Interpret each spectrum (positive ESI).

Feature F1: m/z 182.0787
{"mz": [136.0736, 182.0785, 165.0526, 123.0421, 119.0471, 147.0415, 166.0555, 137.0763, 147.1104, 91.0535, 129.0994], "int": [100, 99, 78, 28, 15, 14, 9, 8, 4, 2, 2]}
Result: Best structure, with high confidence: Tyrosine, NC(Cc1ccc(O)cc1)C(=O)O (C9H11NO3, [M+H]+). Class: Carboxylic acids and derivatives. RT 0.4 min.
Ranked candidates for C9H11NO3 [M+H]+: Tyrosine, NC(Cc1ccc(O)cc1)C(=O)O (0.94); not listed (0.06)
Peak assignments: 119.0471: C8H7O+; 123.0421: C7H7O2+; 136.0736: C8H10NO+ tyrosine immonium; 165.0526: C9H9O3+; 182.0785: C9H12NO3+ (precursor)

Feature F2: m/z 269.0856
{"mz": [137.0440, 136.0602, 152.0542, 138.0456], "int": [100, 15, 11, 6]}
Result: Best structure, with high confidence: Inosine, O=c1nc[nH]c2c1ncn2C1OC(CO)C(O)C1O (C10H12N4O5, [M+H]+). Class: Purine nucleosides. RT 1.1 min.
Ranked candidates for C10H12N4O5 [M+H]+: Inosine, O=c1nc[nH]c2c1ncn2C1OC(CO)C(O)C1O (0.91); not listed (0.09)
Peak assignments: 136.0602: C4H10NO4+; 137.0440: C5H5N4O+ (piece *n1cnc2c(=O)nc[nH]c21); 152.0542: C4H10NO5+

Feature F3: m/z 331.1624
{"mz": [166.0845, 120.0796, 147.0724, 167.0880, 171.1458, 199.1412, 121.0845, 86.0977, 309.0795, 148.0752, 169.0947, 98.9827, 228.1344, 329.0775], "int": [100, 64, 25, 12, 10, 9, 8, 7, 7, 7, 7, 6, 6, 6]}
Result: Ion formula C18H23N2O4+; adduct and structure open. RT 1.2 min.
Peak assignments: 120.0796: C8H10N+; 166.0845: C9H12NO2+; 169.0947: C8H13N2O2+; 199.1412: C10H19N2O2+

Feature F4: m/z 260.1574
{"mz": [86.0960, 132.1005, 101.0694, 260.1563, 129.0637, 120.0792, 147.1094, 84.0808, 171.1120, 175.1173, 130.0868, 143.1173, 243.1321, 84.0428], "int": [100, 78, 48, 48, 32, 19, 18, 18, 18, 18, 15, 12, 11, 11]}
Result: C11H22N3O4+; most likely C11H21N3O4 as [M+H]+. No structure assigned. Class: Carboxylic acids and derivatives. RT 1.7 min.
Peak assignments: 84.0428: C4H6NO+; 84.0808: C5H10N+; 86.0960: C5H12N+; 101.0694: C4H9N2O+; 120.0792: C8H10N+; 129.0637: C5H9N2O2+; 132.1005: C6H14NO2+; 143.1173: C7H15N2O+; 171.1120: C8H15N2O2+; 243.1321: C11H19N2O4+; 260.1563: C11H22N3O4+ (precursor)

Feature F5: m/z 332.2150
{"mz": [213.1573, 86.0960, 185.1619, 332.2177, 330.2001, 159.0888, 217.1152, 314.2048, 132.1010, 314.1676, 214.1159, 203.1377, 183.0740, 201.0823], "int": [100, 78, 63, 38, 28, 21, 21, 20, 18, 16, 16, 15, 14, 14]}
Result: C15H30N3O5+; most likely C15H29N3O5 as [M+H]+. No structure assigned. RT 1.9 min.
Peak assignments: 86.0960: C5H12N+; 132.1010: C6H14NO2+; 185.1619: C10H21N2O+; 203.1377: C9H19N2O3+; 213.1573: C11H21N2O2+; 214.1159: C9H16N3O3+; 217.1152: C9H17N2O4+; 314.2048: C15H28N3O4+; 332.2177: C15H30N3O5+ (precursor)

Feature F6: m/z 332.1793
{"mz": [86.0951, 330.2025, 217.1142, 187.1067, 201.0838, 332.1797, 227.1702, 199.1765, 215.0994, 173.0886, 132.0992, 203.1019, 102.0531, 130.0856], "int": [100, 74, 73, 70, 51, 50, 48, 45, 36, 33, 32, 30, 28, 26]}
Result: C14H26N3O6+; most likely C14H25N3O6 as [M+H]+. No structure assigned. RT 1.9 min.
Ranked candidates for C14H25N3O6 [M+H]+: Glu-Ala-Leu, CC(C)CC(NC(=O)C(C)NC(=O)C(N)CCC(=O)O)C(=O)O (0.07); Glu-Ala-Ile, CCC(C)C(NC(=O)C(C)NC(=O)C(N)CCC(=O)O)C(=O)O (0.04); not listed (0.89)
Peak assignments: 86.0951: C5H12N+; 102.0531: C4H8NO2+; 130.0856: C6H12NO2+; 187.1067: C8H15N2O3+; 201.0838: C8H13N2O4+; 203.1019: C8H15N2O4+; 215.0994: C9H15N2O4+; 332.1797: C14H26N3O6+ (precursor)

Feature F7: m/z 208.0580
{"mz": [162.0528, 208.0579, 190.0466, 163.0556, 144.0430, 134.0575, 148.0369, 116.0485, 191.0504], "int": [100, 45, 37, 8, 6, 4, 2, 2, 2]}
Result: C10H10NO4+; most likely C10H9NO4 as [M+H]+. No structure assigned. RT 2.1 min.
Ranked candidates for C10H9NO4 [M+H]+: 2-(6-hydroxy-2-oxo-1,3-dihydroindol-3-yl)acetic acid, O=C(O)CC1C(=O)Nc2cc(O)ccc21 (0.08); 2-(7-hydroxy-2-oxo-1,3-dihydroindol-3-yl)acetic acid, O=C(O)CC1C(=O)Nc2c(O)cccc21 (0.07); 2-(5-hydroxy-2-oxo-1,3-dihydroindol-3-yl)acetic acid, O=C(O)CC1C(=O)Nc2ccc(O)cc21 (in silico) (0.05); not listed (0.80)
Peak assignments: 144.0430: C9H6NO+; 162.0528: C9H8NO2+; 208.0579: C10H10NO4+ (precursor)

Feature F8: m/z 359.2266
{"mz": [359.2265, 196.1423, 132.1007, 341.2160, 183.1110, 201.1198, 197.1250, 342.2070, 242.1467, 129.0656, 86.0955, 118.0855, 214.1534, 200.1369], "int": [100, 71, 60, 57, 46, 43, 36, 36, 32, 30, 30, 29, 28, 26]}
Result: C16H31N4O5+; most likely C16H30N4O5 as [M+H]+. No structure assigned. RT 2.2 min.
Peak assignments: 86.0955: C5H12N+; 118.0855: C5H12NO2+; 129.0656: C5H9N2O2+; 132.1007: C6H14NO2+; 183.1110: C9H15N2O2+; 196.1423: C10H18N3O+; 200.1369: C9H18N3O2+; 214.1534: C10H20N3O2+; 242.1467: C11H20N3O3+; 341.2160: C16H29N4O4+; 359.2265: C16H31N4O5+ (precursor)

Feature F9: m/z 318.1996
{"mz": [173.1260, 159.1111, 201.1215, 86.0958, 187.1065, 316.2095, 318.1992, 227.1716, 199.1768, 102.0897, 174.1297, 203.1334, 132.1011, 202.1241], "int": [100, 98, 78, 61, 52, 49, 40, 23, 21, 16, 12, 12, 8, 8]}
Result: C14H28N3O5+; most likely C14H27N3O5 as [M+H]+. No structure assigned. RT 2.2 min.
Peak assignments: 86.0958: C5H12N+; 102.0897: C5H12NO+; 132.1011: C6H14NO2+; 159.1111: C7H15N2O2+; 173.1260: C8H17N2O2+; 187.1065: C8H15N2O3+; 201.1215: C9H17N2O3+; 318.1992: C14H28N3O5+ (precursor)

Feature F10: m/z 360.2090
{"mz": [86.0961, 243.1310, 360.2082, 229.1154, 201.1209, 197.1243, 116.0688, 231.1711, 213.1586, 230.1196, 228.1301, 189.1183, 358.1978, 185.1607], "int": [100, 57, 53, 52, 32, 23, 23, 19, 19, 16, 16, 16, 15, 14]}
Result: C16H30N3O6+; most likely C16H29N3O6 as [M+H]+. No structure assigned. RT 2.4 min.
Peak assignments: 86.0961: C5H12N+; 116.0688: C5H10NO2+; 201.1209: C9H17N2O3+; 213.1586: C11H21N2O2+; 229.1154: C10H17N2O4+; 231.1711: C14H21N3+•; 243.1310: C11H19N2O4+; 360.2082: C16H30N3O6+ (precursor)

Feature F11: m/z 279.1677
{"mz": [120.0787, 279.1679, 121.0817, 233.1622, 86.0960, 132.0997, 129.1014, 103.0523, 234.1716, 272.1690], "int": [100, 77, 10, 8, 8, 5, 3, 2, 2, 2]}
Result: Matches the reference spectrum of H-Phe-Leu-OH. Formula C15H22N2O3, ion [M+H]+, structure CC(C)CC(NC(=O)C(N)Cc1ccccc1)C(=O)O. The spectrum does not separate it from Phenylalanylisoleucine (CCC(C)C(NC(=O)C(N)Cc1ccccc1)C(=O)O). RT 2.5 min.
Peak assignments: 86.0960: C5H12N+; 103.0523: C8H7+; 120.0787: C8H10N+; 129.1014: C6H13N2O+; 132.0997: C6H14NO2+; 233.1622: C14H21N2O+; 279.1679: C15H23N2O3+ (precursor)

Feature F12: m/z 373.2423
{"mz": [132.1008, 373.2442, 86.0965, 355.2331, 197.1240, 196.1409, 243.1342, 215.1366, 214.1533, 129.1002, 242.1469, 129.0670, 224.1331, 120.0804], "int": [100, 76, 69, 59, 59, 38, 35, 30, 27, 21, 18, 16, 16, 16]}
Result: C17H33N4O5+; most likely C17H32N4O5 as [M+H]+. No structure assigned. RT 2.6 min.
Ranked candidates for C17H32N4O5 [M+H]+: Gln-Leu-Leu, CC(C)CC(NC(=O)C(CC(C)C)NC(=O)C(N)CCC(N)=O)C(=O)O (0.06); Gln-Ile-Leu, CCC(C)C(NC(=O)C(N)CCC(N)=O)C(=O)NC(CC(C)C)C(=O)O (0.04); Gln-Leu-Ile, CCC(C)C(NC(=O)C(CC(C)C)NC(=O)C(N)CCC(N)=O)C(=O)O (0.03); not listed (0.87)
Peak assignments: 86.0965: C5H12N+; 120.0804: C8H10N+; 129.1002: C6H13N2O+; 132.1008: C6H14NO2+; 197.1240: C5H17N4O4+; 214.1533: C10H20N3O2+; 215.1366: C10H19N2O3+; 242.1469: C11H20N3O3+; 355.2331: C17H31N4O4+; 373.2442: C17H33N4O5+ (precursor)

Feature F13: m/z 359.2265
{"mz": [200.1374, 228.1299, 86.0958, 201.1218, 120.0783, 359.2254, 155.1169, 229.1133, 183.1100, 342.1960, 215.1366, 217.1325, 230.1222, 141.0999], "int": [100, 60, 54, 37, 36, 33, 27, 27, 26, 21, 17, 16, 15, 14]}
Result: C16H31N4O5+; most likely C16H30N4O5 as [M+H]+. No structure assigned. RT 2.7 min.
Peak assignments: 86.0958: C5H12N+; 141.0999: C7H13N2O+; 155.1169: C8H15N2O+; 183.1100: C9H15N2O2+; 200.1374: C9H18N3O2+; 201.1218: C9H17N2O3+; 215.1366: C10H19N2O3+; 217.1325: C13H17N2O+; 359.2254: C16H31N4O5+ (precursor)

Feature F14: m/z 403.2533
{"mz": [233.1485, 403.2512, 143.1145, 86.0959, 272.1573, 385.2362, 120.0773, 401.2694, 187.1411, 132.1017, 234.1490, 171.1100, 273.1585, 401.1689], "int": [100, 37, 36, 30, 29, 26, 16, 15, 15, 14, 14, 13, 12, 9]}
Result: C18H35N4O6+; most likely C18H34N4O6 as [M+H]+. No structure assigned. RT 2.8 min.
Peak assignments: 86.0959: C5H12N+; 132.1017: C6H14NO2+; 233.1485: C10H21N2O4+; 272.1573: C12H22N3O4+; 403.2512: C18H35N4O6+ (precursor)

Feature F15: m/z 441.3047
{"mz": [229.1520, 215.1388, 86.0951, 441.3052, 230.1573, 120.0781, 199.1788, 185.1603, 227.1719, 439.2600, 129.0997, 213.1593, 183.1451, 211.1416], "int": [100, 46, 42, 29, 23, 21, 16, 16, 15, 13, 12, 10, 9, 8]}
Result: C22H41N4O5+; most likely C22H40N4O5 as [M+H]+. No structure assigned. RT 3.1 min.
Peak assignments: 86.0951: C5H12N+; 199.1788: C11H23N2O+; 211.1416: C11H19N2O2+; 213.1593: C11H21N2O2+; 215.1388: C13H17N3+•; 227.1719: C12H23N2O2+; 229.1520: C11H21N2O3+; 441.3052: C22H41N4O5+ (precursor)

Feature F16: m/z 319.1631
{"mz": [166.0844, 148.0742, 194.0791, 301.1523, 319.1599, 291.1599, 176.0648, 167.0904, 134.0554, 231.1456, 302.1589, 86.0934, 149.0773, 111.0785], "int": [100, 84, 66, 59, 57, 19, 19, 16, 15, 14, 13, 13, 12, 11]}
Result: C17H23N2O4+; most likely C17H22N2O4 as [M+H]+. No structure assigned. RT 3.6 min.
Ranked candidates for C17H22N2O4 [M+H]+: CCc1c(Cc2[nH]c(C(=O)O)c(C)c2CC)[nH]c(C(=O)O)c1C (0.14); not listed (0.86)
Peak assignments: 111.0785: C7H11O+; 148.0742: C9H10NO+; 166.0844: C9H12NO2+; 194.0791: C10H12NO3+; 231.1456: C14H19N2O+; 301.1523: C17H21N2O3+; 302.1589: C17H22N2O3+•; 319.1599: C17H23N2O4+ (precursor)

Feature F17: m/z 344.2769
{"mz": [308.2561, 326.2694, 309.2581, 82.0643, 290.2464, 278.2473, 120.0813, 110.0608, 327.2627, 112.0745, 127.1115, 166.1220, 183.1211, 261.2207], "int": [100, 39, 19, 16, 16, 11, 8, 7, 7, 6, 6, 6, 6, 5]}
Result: Ion formula C19H38NO4+; adduct and structure open. RT 4.1 min.
Peak assignments: 82.0643: C5H8N+; 112.0745: C6H10NO+; 127.1115: C8H15O+; 166.1220: C10H16NO+; 261.2207: C18H29O+; 278.2473: C18H32NO+; 290.2464: C19H32NO+; 308.2561: C19H34NO2+

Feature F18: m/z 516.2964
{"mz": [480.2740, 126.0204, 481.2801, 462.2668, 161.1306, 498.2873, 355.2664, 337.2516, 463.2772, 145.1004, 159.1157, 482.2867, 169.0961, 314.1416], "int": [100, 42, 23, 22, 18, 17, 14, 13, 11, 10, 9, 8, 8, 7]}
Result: Level 3: C26H45NO7S | [M+H]+ | taurohyocholic acid or isomer | CC(CCC(=O)NCCS(=O)(=O)O)C1CCC2C3C(O)C(O)C4CC(O)CCC4(C)C3CCC12C. Compound class: Lipids and lipid-like molecules / Steroids and steroid derivatives. RT 4.1 min.
Peak assignments: 126.0204: C2H8NO3S+; 480.2740: C26H42NO5S+; 498.2873: C26H44NO6S+

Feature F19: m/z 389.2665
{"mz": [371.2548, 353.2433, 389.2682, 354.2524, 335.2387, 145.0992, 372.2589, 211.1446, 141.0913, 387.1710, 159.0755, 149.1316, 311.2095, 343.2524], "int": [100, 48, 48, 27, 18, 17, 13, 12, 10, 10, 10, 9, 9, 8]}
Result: Ion formula C24H37O4+; adduct and structure open. Class: Steroids and steroid derivatives. RT 4.2 min.
Ranked candidates: 3,12-Diketocholanic acid, CC(CCC(=O)O)C1CCC2C3CCC4CC(=O)CCC4(C)C3CC(=O)C12C as [M+H]+ (0.12); 3beta-Hydroxy-11-oxo-5beta-chol-8-en-24-oic Acid, CC(CCC(=O)O)C1CCC2C3=C(C(=O)CC21C)C1(C)CCC(O)CC1CC3 as [M+H]+ (0.06); 3beta,7alpha,12alpha-Trihydroxychol-5-en-24-oic Acid, CC(CCC(=O)O)C1CCC2C3C(O)C=C4CC(O)CCC4(C)C3CC(O)C12C as [M+H-H2O]+ (0.04); not listed (0.78)
Peak assignments: 145.0992: C11H13+; 149.1316: C11H17+; 353.2433: C24H33O2+; 354.2524: C24H34O2+•; 371.2548: C24H35O3+; 389.2682: C24H37O4+ (precursor)

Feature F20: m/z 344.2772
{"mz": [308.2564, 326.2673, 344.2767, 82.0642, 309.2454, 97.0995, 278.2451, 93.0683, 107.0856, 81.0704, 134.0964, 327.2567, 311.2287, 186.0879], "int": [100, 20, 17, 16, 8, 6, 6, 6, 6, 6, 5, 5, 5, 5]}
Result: Ion formula C19H38NO4+; adduct and structure open. RT 4.7 min.
Peak assignments: 82.0642: C5H8N+; 93.0683: C7H9+; 97.0995: C7H13+; 107.0856: C8H11+; 134.0964: C9H12N+; 278.2451: C18H32NO+; 308.2564: C19H34NO2+; 326.2673: C19H36NO3+; 344.2767: C19H38NO4+ (precursor)

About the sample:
Sample origin: Mus musculus
MS platform: maXis
Material: feces
Extract: ethanol-water (9:1)
Strain: C57Bl/6
Treatment: normal chow diet
Antibiotics: none
Time: 11 months
Health: NASH,lean, adenomas
Method: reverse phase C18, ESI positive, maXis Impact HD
Genotype: wild type
Dataset: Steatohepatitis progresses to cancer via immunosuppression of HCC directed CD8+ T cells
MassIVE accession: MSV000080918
